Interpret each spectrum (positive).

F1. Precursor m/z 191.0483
[130.050, 1.00] C5H8NO3+ (CH3NS lost), [88.022, 0.60] C3H6NS+, [84.045, 0.40] C4H6NO+, [102.055, 0.20] C4H8NO2+ (C2H3NOS lost)
[129.018, 0.19], [148.060, 0.15], [131.053, 0.13], [139.003, 0.08]
[76.040, 0.07] C2H6NO2+, [157.013, 0.06]
Which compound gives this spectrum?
Ion C6H11N2O3S+, likely [M+H]+ of C6H10N2O3S; structure open. Likely class: Carboxylic acids and derivatives. Confidence 0.75. RT = 0.3 min.
Candidates for C6H10N2O3S [M+H]+, with the chance of each: 2-[[(4R)-1,3-thiazolidine-4-carbonyl]amino]acetic acid, O=C(O)CNC(=O)C1CSCN1 (in silico): 0.11; something else: 0.89

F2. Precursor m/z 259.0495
[144.023, 1.00] C4H6N3OS+, [126.012, 0.86] C4H4N3S+, [116.028, 0.38] C3H6N3S+, [259.049, 0.32] C8H11N4O4S+ (precursor)
[98.985, 0.20], [109.029, 0.14] C6H5O2+, [81.034, 0.12] C5H5O+, [74.024, 0.08] C2H4NO2+
[125.004, 0.08], [156.023, 0.05] C5H6N3OS+
What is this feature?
Ion C8H11N4O4S+, likely [M+H]+ of C8H10N4O4S; structure open. Confidence 0.92. RT = 0.4 min.
Candidates for C8H10N4O4S [M+H]+, with the chance of each: CON=C(C(=O)NCC(=O)O)c1csc(N)n1 (in silico): 0.20; Nc1nc(C(C=O)=NOCC(N)C(=O)O)cs1: 0.04; something else: 0.76

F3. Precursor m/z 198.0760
[180.065, 1.00] C9H10NO3+ (H2O lost), [128.951, 0.52], [162.055, 0.31] C9H8NO2+ (2 H2O lost), [198.076, 0.22] C9H12NO4+ (precursor)
[158.961, 0.16], [135.945, 0.16], [146.961, 0.13], [158.003, 0.12]
[85.029, 0.11] C4H5O2+, [176.973, 0.10]
Best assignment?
The ion is C9H12NO4+. Confidence 0.92. RT = 0.4 min

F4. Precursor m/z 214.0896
[151.099, 1.00] C9H13NO+•, [136.076, 0.33] C8H10NO+ (C2H6OS lost), [152.102, 0.14], [172.952, 0.09]
[88.076, 0.04] C4H10NO+, [154.942, 0.04], [137.079, 0.03], [172.978, 0.03]
[148.137, 0.03], [62.042, 0.02]
What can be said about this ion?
Ion C10H16NO2S+, likely [M+H]+ of C10H15NO2S; structure open. Confidence 0.96. RT = 0.7 min.
Candidates for C10H15NO2S [M+H]+, with the chance of each: 4-methoxy-3,5-dimethyl-2-(methylsulfinylmethyl)pyridine, COc1c(C)cnc(CS(C)=O)c1C: 0.15; something else: 0.85

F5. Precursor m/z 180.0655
[105.034, 1.00] C7H5O+ (C2H5NO2 lost), [111.969, 0.32], [106.037, 0.10], [139.963, 0.07]
[129.979, 0.07], [157.974, 0.04], [70.942, 0.04], [85.029, 0.04]
[95.050, 0.03], [174.985, 0.02]
Which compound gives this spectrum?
The ion is C9H10NO3+. Likely class: Benzene and substituted derivatives. Confidence 1.00. RT = 1.7 min

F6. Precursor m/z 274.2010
[125.096, 1.00] C8H13O+, [99.044, 0.99] C5H7O2+, [107.086, 0.43] C8H11+, [241.143, 0.33]
[143.107, 0.32] C8H15O2+, [95.050, 0.15] C6H7O+, [239.128, 0.15], [74.097, 0.14]
[212.164, 0.13] C12H22NO2+ (C2H6O2 lost), [97.065, 0.08] C6H9O+
Best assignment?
The ion is C14H28NO4+. Confidence 0.99. RT = 2.7 min

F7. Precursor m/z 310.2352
[310.235, 1.00] C16H33NNaO3+ (precursor), [95.086, 0.12] C7H11+, [275.200, 0.11], [107.086, 0.07] C8H11+
[91.888, 0.07], [83.086, 0.07] C6H11+, [81.070, 0.05] C6H9+, [74.097, 0.05] C4H12N+
[121.101, 0.05] C9H13+, [109.102, 0.05] C8H13+
Identity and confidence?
The ion is C16H33NNaO3+. This ion alone may not settle the call. Confidence 0.97. RT = 4.0 min

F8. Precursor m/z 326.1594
[149.060, 1.00] C9H9O2+, [143.070, 0.32] C7H11O3+, [99.044, 0.21] C5H7O2+, [135.021, 0.12]
[150.063, 0.12], [107.086, 0.09] C8H11+, [291.195, 0.08], [81.070, 0.07] C6H9+
[155.107, 0.06] C9H15O2+, [95.086, 0.05] C7H11+
Which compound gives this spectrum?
Ion C16H24NO6+, likely [M+NH4]+ of C16H20O6; structure open. Confidence 0.95. RT = 4.1 min.
Candidates for C16H20O6 [M+NH4]+, with the chance of each: CC(=O)CCC(=O)OCCOCCOC(=O)c1ccccc1 (in silico): 0.20; something else: 0.80

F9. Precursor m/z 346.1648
[149.060, 1.00] C9H9O2+, [80.948, 0.26], [90.977, 0.15], [95.086, 0.09] C7H11+
[163.075, 0.09] C10H11O2+, [150.063, 0.07], [125.905, 0.07], [173.038, 0.05]
[57.040, 0.05], [60.907, 0.05]
Which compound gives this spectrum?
Ion C19H24NO5+, likely [M+NH4]+ of C19H20O5; structure open. Confidence 0.95. RT = 5.1 min.
Candidates for C19H20O5 [M+NH4]+, with the chance of each: 3-(2-benzoyloxyethoxy)propyl benzoate, O=C(OCCCOCCOC(=O)c1ccccc1)c1ccccc1: 0.29; 2-(2-benzoyloxypropoxy)ethyl benzoate, CC(COCCOC(=O)c1ccccc1)OC(=O)c1ccccc1: 0.20; 2-(1-benzoyloxypropan-2-yloxy)ethyl benzoate, CC(COC(=O)c1ccccc1)OCCOC(=O)c1ccccc1: 0.06; something else: 0.45

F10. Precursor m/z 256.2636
[256.263, 1.00] C16H34NO+ (precursor), [88.076, 0.14] C4H10NO+, [57.071, 0.05] C4H9+, [102.092, 0.04] C5H12NO+
[178.928, 0.03], [182.815, 0.03], [90.914, 0.03], [85.915, 0.03]
[74.061, 0.03] C3H8NO+, [55.950, 0.03]
Annotation?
Ion C16H34NO+, likely [M+H]+ of C16H33NO; structure open. Confidence 0.93. RT = 6.4 min.
Candidates for C16H33NO [M+H]+, with the chance of each: Palmitamide, CCCCCCCCCCCCCCCC(N)=O: 0.10; 4-Dodecylmorpholine, CCCCCCCCCCCCN1CCOCC1: 0.06; something else: 0.84

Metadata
Sample origin: Homo sapiens
Mass spectrometer: Q Exactive
Study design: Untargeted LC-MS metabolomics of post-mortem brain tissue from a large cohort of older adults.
This injection: material: brain tissue
Dataset: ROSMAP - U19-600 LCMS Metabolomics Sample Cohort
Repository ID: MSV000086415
